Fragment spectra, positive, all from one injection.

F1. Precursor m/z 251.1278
- 40-100%: 95.049 [C6H7O+ (C8H12O3 lost)] 201.076 165.055 [C9H9O3+ (C5H10O lost)] 137.060 [C8H9O2+ (C6H10O2 lost)]
- 10-40%: 183.065 [C9H11O4+ (C5H8 lost)] 139.075 [C8H11O2+ (C6H8O2 lost)] 67.054 [C5H7+ (C9H12O4 lost)] 109.065 [C7H9O+ (C7H10O3 lost)] 233.117 [C14H17O3+ (H2O lost)] 251.128 [precursor] 105.034 [C7H5O+ (C7H14O3 lost)]
- 0-10%: 205.101 177.091 [C11H13O2+ (C3H6O2 lost)] 123.080 [C8H11O+ (C6H8O3 lost)] 121.065 [C8H9O+ (C6H10O3 lost)] 91.054 [C7H7+ (C7H12O4 lost)] 111.080 96.052
Result: Ion formula C14H19O4+; adduct and structure open. Retention time: 4.1 min.

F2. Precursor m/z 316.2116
- 40-100%: 86.060 [C4H8NO+]
- 10-40%: 167.143 [C11H19O+ (C5H11NO4 lost)] 149.133 [C11H17+ (C5H13NO5 lost)] 185.154 [C11H21O2+ (C5H9NO3 lost)]
- 0-10%: 316.212 [precursor] 104.071 [C4H10NO2+] 97.065 83.086 111.080 231.159 115.075 95.086 69.070 107.086 109.101 129.091 87.063 121.101
Result: Ion formula C16H30NO5+; adduct and structure open. Class: Carboxylic acids and derivatives. Retention time: 4.1 min.

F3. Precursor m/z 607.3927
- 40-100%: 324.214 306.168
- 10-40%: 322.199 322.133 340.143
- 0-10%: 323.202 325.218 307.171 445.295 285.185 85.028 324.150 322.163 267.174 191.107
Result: Not annotated. Retention time: 4.1 min.

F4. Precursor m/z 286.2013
- 40-100%: 137.133 [C10H17+ (C5H11NO4 lost)]
- 10-40%: 268.191 [C15H26NO3+ (H2O lost)] 165.127 [C11H17O+ (C4H11NO3 lost)] 86.060 [C4H8NO+] 286.201 [precursor] 95.086 [C7H11+ (C8H17NO4 lost)] 109.101 [C8H13+ (C7H15NO4 lost)] 104.071 [C4H10NO2+ (C11H18O2 lost)] 81.070 [C6H9+] 198.113 [C10H16NO3+ (C5H12O lost)]
- 0-10%: 123.117 97.101 [C7H13+ (C8H15NO4 lost)] 123.081 [C8H11O+ (C7H17NO3 lost)] 138.136 57.070 [C4H9+] 59.049 [C3H7O+] 155.143 269.194
Result: Ion formula C15H28NO4+; adduct and structure open. Retention time: 3.9 min.

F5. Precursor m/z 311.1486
- 40-100%: 137.060 [C8H9O2+ (C8H14O4 lost)] 233.117 [C14H17O3+ (C2H6O3 lost)] 251.128 [C14H19O4+ (C2H4O2 lost)] 191.107 [C12H15O2+ (C4H8O4 lost)]
- 10-40%: 205.122 [C13H17O2+ (C3H6O4 lost)] 163.112 [C11H15O+ (C5H8O5 lost)] 167.070 [C9H11O3+ (C7H12O3 lost)] 275.128 [C16H19O4+ (2 H2O lost)] 257.117 [C16H17O3+ (3 H2O lost)] 293.139 [C16H21O5+ (H2O lost)] 145.101 [C11H13+ (C5H10O6 lost)] 127.075 [C7H11O2+ (C9H12O4 lost)] 177.091 [C11H13O2+ (C5H10O4 lost)] 150.091 115.076 [C6H11O2+ (C10H12O4 lost)] 97.065 [C6H9O+] 215.106 [C14H15O2+ (C2H8O4 lost)] 229.123 [C15H17O2+ (CH6O4 lost)]
Result: Ion formula C16H23O6+; adduct and structure open. Retention time: 3.9 min.

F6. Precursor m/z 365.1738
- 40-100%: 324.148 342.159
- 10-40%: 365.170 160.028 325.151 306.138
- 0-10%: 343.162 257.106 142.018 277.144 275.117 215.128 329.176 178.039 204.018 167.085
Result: No annotation. Retention time: 4.0 min.

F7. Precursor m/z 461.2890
- 40-100%: 443.279 [C27H39O5+ (H2O lost)] 461.291 [precursor] 301.180 [C19H25O3+ (C8H16O3 lost)] 283.169 [C19H23O2+ (C8H18O4 lost)] 85.065 [C5H9O+]
- 10-40%: 113.060 [C6H9O2+] 425.269 [C27H37O4+ (2 H2O lost)] 313.216 [C21H29O2+ (C6H12O4 lost)] 385.237 [C24H33O4+ (C3H8O2 lost)] 265.159 151.073 407.258 [C27H35O3+ (3 H2O lost)] 444.283 442.267 95.049 [C6H7O+] 295.205 [C21H27O+ (C6H14O5 lost)] 67.054 [C5H7+] 223.148 [C17H19+]
Result: Ion formula C27H41O6+; adduct and structure open. Retention time: 3.9 min.

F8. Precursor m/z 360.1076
- 40-100%: 177.055 [C10H9O3+ (C8H9NO4 lost)]
- 10-40%: 145.028 [C9H5O2+] 166.050 [C8H8NO3+ (C10H10O4 lost)]
- 0-10%: 178.058 117.034
Result: C18H18NO7+; most likely C18H17NO7 as [M+H]+. No structure assigned. Class: Cinnamic acids and derivatives. Retention time: 4.1 min.

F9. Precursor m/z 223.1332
- 40-100%: 177.127 [C12H17O+ (CH2O2 lost)] 149.096 [C10H13O+ (C3H6O2 lost)] 107.086 [C8H11+ (C5H8O3 lost)] 223.132 [precursor] 205.122 [C13H17O2+ (H2O lost)] 149.133 [C11H17+ (C2H2O3 lost)]
- 10-40%: 159.117 [C12H15+ (CH2O2 + H2O lost)] 181.086 [C10H13O3+ (C3H6 lost)] 135.081 [C9H11O+ (C4H8O2 lost)] 121.101 183.090 205.159 93.070 [C7H9+ (C6H10O3 lost)] 109.101 [C8H13+ (C5H6O3 lost)] 163.112 [C11H15O+ (C2H4O2 lost)] 182.081 206.081 57.070 [C4H9+ (C9H10O3 lost)]
Result: Ion formula C13H19O3+; adduct and structure open. Retention time: 3.9 min.

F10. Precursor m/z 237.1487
- 40-100%: 167.070 [C9H11O3+ (C5H10 lost)] 237.148 [precursor]
- 10-40%: 139.075 [C8H11O2+ (C6H10O lost)] 153.055 [C8H9O3+ (C6H12 lost)] 125.060 [C7H9O2+ (C7H12O lost)]
- 0-10%: 111.080 [C7H11O+ (C7H10O2 lost)] 168.077 155.070 [C8H11O3+ (C6H10 lost)] 169.086 [C9H13O3+ (C5H8 lost)] 69.070 [C5H9+ (C9H12O3 lost)] 149.060 [C9H9O2+ (C5H12O lost)] 181.122 [C11H17O2+ (C3H4O lost)] 83.086 139.112 191.143 121.101 219.138 181.086
Result: Ion formula C14H21O3+; adduct and structure open. Class: Pyrans. Retention time: 3.9 min.

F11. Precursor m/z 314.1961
- 40-100%: 149.133 [C11H17+ (C5H11NO5 lost)] 314.196 [precursor]
- 10-40%: 109.101 [C8H13+] 177.127 [C12H17O+ (C4H11NO4 lost)] 167.143 [C11H19O+ (C5H9NO4 lost)] 86.060 [C4H8NO+] 121.101 58.065 [C3H8N+] 164.115 192.110 193.123 [C12H17O2+ (C4H11NO3 lost)] 296.187 [C16H26NO4+ (H2O lost)] 107.086 [C8H11+] 195.138 [C12H19O2+ (C4H9NO3 lost)] 165.128 [C11H17O+ (C5H11NO4 lost)] 123.117 149.060 [C9H9O2+ (C7H19NO3 lost)] 102.055 [C4H8NO2+]
Result: Ion formula C16H28NO5+; adduct and structure open. Retention time: 4.0 min.

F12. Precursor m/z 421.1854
- 40-100%: 421.185 [precursor] 153.055 [C8H9O3+]
- 0-10%: 269.117 [C17H17O3+ (C5H12O5 lost)] 233.117 [C14H17O3+ (C8H12O5 lost)] 287.128 [C17H19O4+ (C5H10O4 lost)] 205.122 [C13H17O2+] 135.080 [C9H11O+] 241.122 [C16H17O2+ (C6H12O6 lost)] 215.107 [C14H15O2+] 187.112 [C13H15O+] 154.058 163.075 [C10H11O2+] 325.143 [C20H21O4+ (C2H8O4 lost)] 99.044 [C5H7O2+] 191.107 349.143 227.106 245.117
Result: C22H29O8+; most likely C22H28O8 as [M+H]+. No structure assigned. Retention time: 4.1 min.
Possible structures for C22H28O8 [M+H]+ (probability): 0.08 Emerone A, Cc1oc(=O)c2c(c1C)OC1(C)C(O)C(=O)C3(O)C(C)(C)C(=O)CC3(O)C(C)C1C2; 0.07 Aspertetranone C, Cc1oc(=O)c2c(c1C)OC1(C)C(C2)C(C)C2(O)CC(=O)C(C)(C)C(=O)C2(O)C1O; 0.85 not listed

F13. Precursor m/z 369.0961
- 40-100%: 369.097 [precursor] 351.086 [C20H15O6+ (H2O lost)] 326.078 [C18H14O6+•]
- 10-40%: 308.068 [C18H12O5+•] 323.091 [C19H15O5+ (CH2O2 lost)] 175.039 [C10H7O3+ (C10H10O4 lost)] 328.164 205.050 [C11H9O4+ (C9H8O3 lost)] 325.107 [C19H17O5+ (CO2 lost)] 309.074
- 0-10%: 352.089 201.055 [C12H9O3+ (C8H8O4 lost)] 221.044 [C11H9O5+ (C9H8O2 lost)] 147.044 [C9H7O2+] 119.049 [C8H7O+] 327.082 319.060 [C19H11O5+ (CH6O2 lost)] 337.071 [C19H13O6+ (CH4O lost)]
Result: Ion formula C20H17O7+; adduct and structure open. Retention time: 4.0 min.

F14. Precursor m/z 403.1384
- 40-100%: 167.070 [C9H11O3+]
- 10-40%: 355.117 [C20H19O6+ (CH4O2 lost)] 201.055 [C12H9O3+] 373.128 [C20H21O7+ (CH2O lost)] 358.105 [C19H18O7+•] 219.065 [C12H11O4+ (C9H12O4 lost)]
- 0-10%: 323.091 [C19H15O5+ (C2H8O3 lost)] 340.095 231.065 [C13H11O4+ (C8H12O4 lost)] 263.070 295.096 [C18H15O4+ (C3H8O4 lost)] 341.100 144.081 337.107 [C20H17O5+ (CH6O3 lost)] 168.074 203.070 [C12H11O3+] 213.055 [C13H9O3+ (C8H14O5 lost)] 313.107 [C18H17O5+ (C3H6O3 lost)]
Result: Ion formula C21H23O8+; adduct and structure open. Retention time: 3.9 min.
Possible structures for C21H22O8 [M+H]+ (probability): 0.19 COc1cc(C2Oc3c(OC)cc(C=CC(=O)O)cc3C2CO)cc(OC)c1O; 0.81 not listed

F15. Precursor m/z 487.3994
- 40-100%: 121.101 415.357 [C28H47O2+ (H8O4 lost)] 95.086 [C7H11+] 109.101 [C8H13+] 135.117 [C10H15+] 397.347 [C28H45O+ (H10O5 lost)] 149.133 [C11H17+] 127.112 [C8H15O+] 153.127 [C10H17O+] 81.070 [C6H9+] 189.164 [C14H21+] 133.101 [C10H13+] 107.086 [C8H11+] 203.180 [C15H23+] 161.132 [C12H17+]
- 10-40%: 163.148 [C12H19+] 175.148 [C13H19+] 147.117 [C11H15+]
Result: C28H55O6+; most likely C28H54O6 as [M+H]+. No structure assigned. Class: Prenol lipids. Retention time: 4.0 min.

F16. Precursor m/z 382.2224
- 40-100%: 329.175 [C20H25O4+ (2 H2O + NH3 lost)] 285.185 [C19H25O2+ (CH7NO4 lost)]
- 10-40%: 311.164 [C20H23O3+ (H9NO3 lost)] 269.154 [C18H21O2+ (C2H11NO4 lost)] 347.185 [C20H27O5+ (H2O + NH3 lost)] 231.138 [C15H19O2+ (C5H13NO4 lost)] 283.169 [C19H23O2+ (CH9NO4 lost)] 340.180 330.178 241.159 [C17H21O+ (C3H11NO5 lost)] 227.107 293.154 [C20H21O2+ (H11NO4 lost)] 251.143 [C18H19O+ (C2H13NO5 lost)] 215.107
- 0-10%: 171.117 [C13H15+] 301.180 [C19H25O3+ (CH7NO3 lost)] 217.122 [C14H17O2+ (C6H15NO4 lost)] 157.101 [C12H13+]
Result: C20H32NO6+; most likely C20H28O6 as [M+NH4]+. No structure assigned. Retention time: 4.1 min.

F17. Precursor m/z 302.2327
- 40-100%: 284.222 [C16H30NO3+ (H2O lost)] 86.060 [C4H8NO+] 104.071 [C4H10NO2+ (C12H22O2 lost)]
- 10-40%: 163.148 [C12H19+ (C4H13NO4 lost)] 181.159 [C12H21O+ (C4H11NO3 lost)] 152.152 69.070 [C5H9+] 111.081 [C7H11O+ (C9H21NO3 lost)] 121.101 107.086 [C8H11+ (C8H21NO4 lost)] 95.086 [C7H11+] 151.148 [C11H19+ (C5H13NO4 lost)] 97.101 [C7H13+]
- 0-10%: 285.225 83.086 [C6H11+] 109.101 [C8H13+ (C8H19NO4 lost)] 123.117 87.044 [C4H7O2+]
Result: Ion formula C16H32NO4+; adduct and structure open. Class: Carboxylic acids and derivatives. Retention time: 4.1 min.

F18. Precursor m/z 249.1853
- 40-100%: 109.101 [C8H13+ (C8H12O2 lost)] 95.086 [C7H11+ (C9H14O2 lost)] 249.185 [precursor]
- 10-40%: 121.065 [C8H9O+ (C8H16O lost)] 139.075 [C8H11O2+ (C8H14 lost)] 67.054 [C5H7+ (C11H18O2 lost)] 93.070 [C7H9+ (C9H16O2 lost)] 105.070 [C8H9+ (C8H16O2 lost)] 231.175 [C16H23O+ (H2O lost)] 120.044 135.081 [C9H11O+ (C7H14O lost)] 189.164 [C14H21+ (C2H4O2 lost)] 213.164 [C16H21+ (2 H2O lost)] 81.070 [C6H9+ (C10H16O2 lost)] 95.049 [C6H7O+ (C10H18O lost)] 153.091 [C9H13O2+ (C7H12 lost)] 107.086 [C8H11+ (C8H14O2 lost)] 208.097
Result: C16H25O2+; most likely C16H24O2 as [M+H]+. No structure assigned. Retention time: 3.9 min.

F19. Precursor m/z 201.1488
- 40-100%: 113.060 [C6H9O2+ (C5H12O lost)]
- 10-40%: 109.101 [C8H13+ (C3H8O3 lost)] 165.127 [C11H17O+ (2 H2O lost)] 137.133 [C10H17+ (CH2O2 + H2O lost)] 183.138 [C11H19O2+ (H2O lost)]
- 0-10%: 95.086 [C7H11+ (C4H10O3 lost)] 81.070 [C6H9+ (C5H12O3 lost)] 107.086 [C8H11+ (C3H10O3 lost)] 147.117 [C11H15+ (3 H2O lost)] 127.075 [C7H11O2+ (C4H10O lost)] 69.070 [C5H9+ (C6H12O3 lost)] 125.096 123.117 114.063 85.065 123.080 109.065
Result: C11H21O3+; most likely C11H20O3 as [M+H]+. No structure assigned. Retention time: 4.0 min.

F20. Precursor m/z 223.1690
- 40-100%: 205.159 [C14H21O+ (H2O lost)] 223.169 [precursor] 149.133 [C11H17+ (C3H6O2 lost)] 109.101 [C8H13+ (C6H10O2 lost)] 121.101 187.148 [C14H19+ (2 H2O lost)] 177.164 [C13H21+ (CH2O2 lost)]
- 10-40%: 135.117 [C10H15+ (C4H8O2 lost)] 69.070 [C5H9+ (C9H14O2 lost)] 111.080 [C7H11O+ (C7H12O lost)] 115.075 [C6H11O2+ (C8H12 lost)] 107.086 [C8H11+ (C6H12O2 lost)] 95.086 [C7H11+ (C7H12O2 lost)] 181.086 137.133 [C10H17+ (C4H6O2 lost)] 183.090 113.060 [C6H9O2+ (C8H14 lost)] 160.028
Result: Ion formula C14H23O2+; adduct and structure open. Retention time: 4.0 min.

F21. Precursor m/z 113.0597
- 40-100%: 113.060 [precursor] 69.034 [C4H5O+ (C2H4O lost)]
- 10-40%: 96.081
- 0-10%: 70.029 79.054 69.070 [C5H9+ (CO2 lost)] 68.050 67.054 [C5H7+ (CH2O2 lost)] 96.008 95.049 [C6H7O+ (H2O lost)] 95.086 71.049 [C4H7O+ (C2H2O lost)] 85.065 [C5H9O+ (CO lost)] 97.065 70.065 72.081 53.003 86.060
Result: Ion formula C6H9O2+; adduct and structure open. Retention time: 4.0 min.
Possible structures for C6H10O3 [M+H-H2O]+ (probability): 0.39 (Hydroxyethyl)methacrylate, C=C(C)C(=O)OCCO; 0.61 not listed

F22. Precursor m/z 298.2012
- 40-100%: 109.101 [C8H13+ (C8H15NO4 lost)] 195.138 [C12H19O2+ (C4H9NO2 lost)] 137.096 [C9H13O+ (C7H15NO3 lost)]
- 10-40%: 177.127 [C12H17O+ (C4H11NO3 lost)] 121.065 [C8H9O+ (C8H19NO3 lost)] 298.201 [precursor] 135.080 [C9H11O+ (C7H17NO3 lost)] 149.133 [C11H17+ (C5H11NO4 lost)] 121.101 109.065 [C7H9O+ (C9H19NO3 lost)] 69.070 [C5H9+] 111.080 [C7H11O+ (C9H17NO3 lost)] 159.117 [C12H15+ (C4H13NO4 lost)] 86.060 [C4H8NO+] 107.086 [C8H11+ (C8H17NO4 lost)]
- 0-10%: 85.065 [C5H9O+] 67.054 [C5H7+] 104.071 [C4H10NO2+ (C12H18O2 lost)]
Result: Ion formula C16H28NO4+; adduct and structure open. Retention time: 3.9 min.

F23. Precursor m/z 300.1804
- 40-100%: 179.107 [C11H15O2+ (C4H11NO3 lost)] 169.122 [C10H17O2+ (C5H9NO3 lost)] 151.112 [C10H15O+ (C5H11NO4 lost)]
- 10-40%: 109.101 [C8H13+ (C7H13NO5 lost)] 147.044 [C9H7O2+ (C6H19NO3 lost)] 69.070 [C5H9+] 300.181 [precursor] 86.060 [C4H8NO+] 197.117 [C11H17O3+ (C4H9NO2 lost)] 123.117 104.071 [C4H10NO2+ (C11H16O3 lost)]
- 0-10%: 215.128 [C11H19O4+ (C4H7NO lost)] 161.096 [C11H13O+ (C4H13NO4 lost)] 133.101 [C10H13+ (C5H13NO5 lost)] 180.110 137.096 [C9H13O+ (C6H13NO4 lost)] 107.086 [C8H11+ (C7H15NO5 lost)] 264.159 [C15H22NO3+ (2 H2O lost)]
Result: Ion formula C15H26NO5+; adduct and structure open. Retention time: 3.9 min.

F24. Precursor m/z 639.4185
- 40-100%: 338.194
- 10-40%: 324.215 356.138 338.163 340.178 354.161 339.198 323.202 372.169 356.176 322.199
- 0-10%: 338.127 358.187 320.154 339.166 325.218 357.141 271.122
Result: No confident match or formula. Retention time: 4.1 min.

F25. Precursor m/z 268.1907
- 40-100%: 151.148 [C11H19+ (C4H7NO3 lost)] 95.086 [C7H11+ (C8H15NO3 lost)] 268.191 [precursor] 179.143 [C12H19O+ (C3H7NO2 lost)] 109.101 [C8H13+ (C7H13NO3 lost)] 123.117 137.133 [C10H17+ (C5H9NO3 lost)]
- 10-40%: 161.132 [C12H17+ (C3H9NO3 lost)] 81.070 [C6H9+ (C9H17NO3 lost)] 121.101 107.086 [C8H11+ (C7H15NO3 lost)] 69.034 [C4H5O+ (C11H21NO2 lost)] 123.080 [C8H11O+ (C7H15NO2 lost)] 208.170 [C13H22NO+ (C2H4O2 lost)] 250.180 [C15H24NO2+ (H2O lost)] 69.070 [C5H9+ (C10H17NO3 lost)] 119.086 [C9H11+ (C6H15NO3 lost)] 109.065 [C7H9O+ (C8H17NO2 lost)]
Result: Ion formula C15H26NO3+; adduct and structure open. Retention time: 4.2 min.

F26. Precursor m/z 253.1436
- 40-100%: 253.143 [precursor] 235.133 [C14H19O3+ (H2O lost)] 155.070 [C8H11O3+ (C6H10O lost)] 169.086 [C9H13O3+ (C5H8O lost)] 197.117 [C11H17O3+ (C3H4O lost)]
- 10-40%: 179.107 [C11H15O2+ (C3H6O2 lost)] 193.086 [C11H13O3+ (C3H8O lost)] 137.133 [C10H17+ (C4H4O4 lost)] 151.112 [C10H15O+ (C4H6O3 lost)] 99.080 [C6H11O+ (C8H10O3 lost)] 109.065 [C7H9O+ (C7H12O3 lost)] 109.101 [C8H13+ (C6H8O4 lost)] 165.127 [C11H17O+ (C3H4O3 lost)] 95.086 [C7H11+ (C7H10O4 lost)] 123.080 [C8H11O+ (C6H10O3 lost)] 125.023 [C6H5O3+ (C8H16O lost)] 85.065 [C5H9O+ (C9H12O3 lost)] 181.086 [C10H13O3+ (C4H8O lost)]
Result: Ion formula C14H21O4+; adduct and structure open. Retention time: 3.9 min.

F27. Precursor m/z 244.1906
- 40-100%: 127.112 [C8H15O+ (C5H11NO2 lost)] 244.191 [precursor] 226.180 [C13H24NO2+ (H2O lost)]
- 10-40%: 109.101 [C8H13+ (C5H13NO3 lost)] 62.060 [C2H8NO+ (C11H18O2 lost)] 137.133 [C10H17+ (C3H9NO3 lost)]
- 0-10%: 83.086 [C6H11+ (C7H15NO3 lost)] 95.086 [C7H11+ (C6H15NO3 lost)] 81.070 [C6H9+ (C7H17NO3 lost)] 97.065 [C6H9O+ (C7H17NO2 lost)] 69.070 [C5H9+ (C8H17NO3 lost)] 71.049 [C4H7O+ (C9H19NO2 lost)] 107.086 [C8H11+ (C5H15NO3 lost)] 165.128 [C11H17O+ (C2H9NO2 lost)] 121.101 128.115 57.070 [C4H9+ (C9H17NO3 lost)] 105.070 [C8H9+ (C5H17NO3 lost)]
Result: Tentative composition C13H26NO3+. Retention time: 3.9 min.

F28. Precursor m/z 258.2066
- 40-100%: 183.138 [C11H19O2+ (C3H9NO lost)] 137.133 [C10H17+ (C4H11NO3 lost)] 95.086 [C7H11+ (C7H17NO3 lost)]
- 10-40%: 58.065 258.207 [precursor] 81.070 [C6H9+ (C8H19NO3 lost)] 109.101 [C8H13+ (C6H15NO3 lost)] 107.086 [C8H11+ (C6H17NO3 lost)] 69.070 [C5H9+ (C9H19NO3 lost)] 125.096 [C8H13O+ (C6H15NO2 lost)] 97.101 [C7H13+ (C7H15NO3 lost)]
- 0-10%: 69.034 [C4H5O+ (C10H23NO2 lost)] 147.117 [C11H15+ (C3H13NO3 lost)] 155.143 [C10H19O+ (C4H9NO2 lost)] 111.081 [C7H11O+ (C7H17NO2 lost)] 221.154 85.065 [C5H9O+ (C9H19NO2 lost)] 165.128 [C11H17O+ (C3H11NO2 lost)]
Result: Ion formula C14H28NO3+; adduct and structure open. Retention time: 4.0 min.

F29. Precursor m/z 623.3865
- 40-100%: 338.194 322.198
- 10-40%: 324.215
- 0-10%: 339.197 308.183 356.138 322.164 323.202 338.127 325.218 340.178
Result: No annotation. Retention time: 4.1 min.

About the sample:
Organism: Alternaria
Mass spectrometer: Q Exactive
Time: 3 weeks
Method: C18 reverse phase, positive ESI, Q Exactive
Material: fungal culture extract
Extract: ethyl acetate
Project: Chemical and Genetic Fungal Diversity
